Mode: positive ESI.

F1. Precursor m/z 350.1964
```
97.101;563 (C7H13+)
111.117;391 (C8H15+)
135.044;456 (C8H7O2+)
139.112;962 (C9H15O+)
149.023;280 (C8H5O3+)
157.122;458 (C9H17O2+)
176.071;999 (C10H10NO2+)
184.170;969 (C11H22NO+)
269.154;466 (C18H21O2+)
287.164;476 (C18H23O3+)
315.159;894 (C19H23O4+)
315.196;427
332.188;413
333.170;919 (C19H25O5+)
```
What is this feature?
Composition C19H28NO5+; not identified further. tR 479 s.

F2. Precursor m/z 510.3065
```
89.060;218
107.086;65 (C8H11+)
119.085;59 (C9H11+)
121.065;65 (C8H9O+)
133.086;242
133.101;68 (C10H13+)
135.081;694 (C9H11O+)
161.096;185 (C11H13O+)
179.107;208 (C11H15O2+)
184.073;58
223.133;999 (C13H19O3+)
267.159;890 (C15H23O4+)
311.186;112 (C17H27O5+)
475.237;58
```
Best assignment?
C27H44NO8+; most likely C27H40O8 as [M+NH4]+. No structure assigned. tR 497 s.
Structure candidates for C27H40O8 [M+NH4]+, most likely first: CC(C)(c1ccc(OCCOCCOCCO)cc1)c1ccc(OCCOCCOCCO)cc1 (0.25); CC(C)(c1ccc(OCCOCCO)cc1)c1ccc(OCCOCCOCCOCCO)cc1 (in silico) (0.08); CCC(c1ccc(OCCOCCOCCO)cc1)c1ccc(OCCOCCOCCO)cc1 (0.04); other (0.63)

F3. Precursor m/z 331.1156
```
93.070;43 (C7H9+)
99.044;49 (C5H7O2+)
105.070;41 (C8H9+)
107.086;58 (C8H11+)
121.101;40
157.101;44 (C12H13+)
161.096;40
171.006;70
183.100;999 (C8H16NaO3+)
183.135;216
271.170;49
313.144;41
313.181;70
331.116;890 (precursor)
```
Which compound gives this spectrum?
C16H20NaO6+; most likely C16H20O6 as [M+Na]+. No structure assigned. tR 501 s.

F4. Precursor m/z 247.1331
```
124.087;152
145.101;70 (C11H13+)
149.060;176 (C9H9O2+)
159.117;65 (C12H15+)
169.101;479 (C13H13+)
171.081;87 (C12H11O+)
183.117;261 (C14H15+)
187.112;173 (C13H15O+)
187.148;55
201.127;64 (C14H17O+)
211.112;938 (C15H15O+)
219.138;64 (C14H19O2+)
229.123;344 (C15H17O2+)
247.133;999 (precursor)
```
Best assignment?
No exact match. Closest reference: 14-Hydroxy-Parthenolide, C=C1C(=O)OC2C1CCC(CO)=CCCC1(C)OC21 ([M+H]+ 265.1434), shifted by -18.0106 (-H2O). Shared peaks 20, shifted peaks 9. Ion formula C15H19O3+. The link is tentative. tR 511 s.

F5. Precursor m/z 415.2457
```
81.070;130 (C6H9+)
83.086;321 (C6H11+)
98.984;537 (H4O4P+)
101.096;328 (C6H13O+)
125.000;237 (C2H6O4P+)
143.011;999 (C2H8O5P+)
197.057;175 (C6H14O5P+)
199.073;996 (C6H16O5P+)
243.099;988 (C8H20O6P+)
297.147;509 (C12H26O6P+)
299.162;299 (C12H28O6P+)
315.157;144 (C12H28O7P+)
343.188;195 (C14H32O7P+)
397.238;201
```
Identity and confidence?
C18H39O8P, [M+H]+: C(COCCC(C)O)OP(=O)(OCCOCCCC)OCCOCCCC or an isomer (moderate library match). tR 536 s.

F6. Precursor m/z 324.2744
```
97.101;56 (C7H13+)
101.096;62 (C6H13O+)
115.112;568 (C7H15O+)
117.091;394 (C6H13O2+)
119.086;60 (C9H11+)
133.101;59 (C10H13+)
173.154;999 (C10H21O2+)
189.091;72
247.133;63
261.185;77
289.180;160
307.154;75
307.191;174
307.248;556 (C16H35O5+)
```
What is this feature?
C16H38NO5+; most likely C16H34O5 as [M+NH4]+. No structure assigned. tR 540 s.
Structure candidates for C16H34O5 [M+NH4]+, most likely first: CCCCOCC(C)OCC(C)OCC(C)OCC(C)O (0.09); 3-[3-[3-(3-butoxypropoxy)propoxy]propoxy]propan-1-ol, CCCCOCCCOCCCOCCCOCCCO (0.08); other (0.83)

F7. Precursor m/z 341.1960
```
109.101;104 (C8H13+)
119.086;122 (C9H11+)
137.096;146 (C9H13O+)
151.039;105 (C8H7O3+)
165.091;973 (C10H13O2+)
179.107;395 (C11H15O2+)
183.065;190 (C9H11O4+)
207.102;925 (C12H15O3+)
209.154;111 (C13H21O2+)
221.117;132 (C13H17O3+)
225.112;999 (C12H17O4+)
239.127;120 (C13H19O4+)
263.165;123 (C16H23O3+)
309.170;144 (C17H25O5+)
```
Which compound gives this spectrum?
Composition C18H29O6+; not identified further. tR 556 s.

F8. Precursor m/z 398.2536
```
79.054;347 (C6H7+)
81.070;450 (C6H9+)
91.054;564 (C7H7+)
93.070;427 (C7H9+)
105.070;727 (C8H9+)
117.070;353 (C9H9+)
119.086;550 (C9H11+)
131.086;405 (C10H11+)
145.101;583 (C11H13+)
147.117;999 (C11H15+)
159.117;384 (C12H15+)
169.101;379 (C13H13+)
183.117;328 (C14H15+)
187.112;425 (C13H15O+)
```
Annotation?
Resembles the [M+NH4]+ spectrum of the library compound (CC1CCC2(C)C(CC(O)C(O)C23CO3)C1(C)CCC1=CC(=O)OC1O, m/z 384.2381); the precursor differs by +CH2. 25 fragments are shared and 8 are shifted. That gives C21H32O6 ([M+NH4]+). The link is tentative. tR 576 s.

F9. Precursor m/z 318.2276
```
81.070;260 (C6H9+)
95.086;333 (C7H11+)
107.086;208 (C8H11+)
111.044;202 (C6H7O2+)
113.060;466 (C6H9O2+)
173.133;999 (C13H17+)
175.148;209 (C13H19+)
181.086;194
191.143;715 (C13H19O+)
193.159;196 (C13H21O+)
223.169;844 (C14H23O2+)
237.148;408 (C14H21O3+)
269.176;439 (C15H25O4+)
301.178;302
```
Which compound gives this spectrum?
C16H32NO5+; most likely C16H28O5 as [M+NH4]+. No structure assigned. tR 581 s.

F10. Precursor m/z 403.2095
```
81.070;30 (C6H9+)
93.070;33 (C7H9+)
95.086;32 (C7H11+)
99.044;128 (C5H7O2+)
100.048;36
105.070;29 (C8H9+)
107.086;32 (C8H11+)
109.101;27 (C8H13+)
119.086;29 (C9H11+)
121.101;28 (C9H13+)
133.101;29 (C10H13+)
135.081;29 (C9H11O+)
149.096;29 (C10H13O+)
403.209;999 (precursor)
```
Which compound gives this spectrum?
C21H32NaO6+; most likely C21H32O6 as [M+Na]+. No structure assigned. tR 581 s.

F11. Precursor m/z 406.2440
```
81.070;37
83.049;40 (C5H7O+)
95.086;40 (C7H11+)
109.101;39
111.044;190 (C6H7O2+)
115.076;77 (C6H11O2+)
129.055;65 (C6H9O3+)
133.101;49 (C10H13+)
143.070;143 (C7H11O3+)
161.081;83 (C7H13O4+)
179.107;41 (C11H15O2+)
229.144;999 (C12H21O4+)
371.224;44
374.306;53
```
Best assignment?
C19H36NO8+; most likely C19H32O8 as [M+NH4]+. No structure assigned. tR 585 s.

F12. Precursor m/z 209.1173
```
83.049;153 (C5H7O+)
93.070;123 (C7H9+)
107.086;139 (C8H11+)
111.044;221 (C6H7O2+)
121.101;95 (C9H13+)
125.060;166 (C7H9O2+)
131.086;98 (C10H11+)
135.117;152 (C10H15+)
149.096;153 (C10H13O+)
153.055;257 (C8H9O3+)
163.112;109
181.122;271 (C11H17O2+)
191.107;234 (C12H15O2+)
209.117;999 (precursor)
```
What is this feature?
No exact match. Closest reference: Dihydrojasmonic Acid, CCCCCC1C(=O)CCC1CC(=O)O ([M+H-2H2O]+ 177.1274), shifted by +31.9898 (+O2). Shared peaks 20, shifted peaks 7. Ion formula C12H17O3+. Treat the relationship as a lead only. tR 601 s.

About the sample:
Source given for the study: Ocean Environmental Samples
MS platform: Q Exactive
This injection: method: Q Exactive
Title: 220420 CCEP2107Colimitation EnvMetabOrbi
Keywords: Ocean
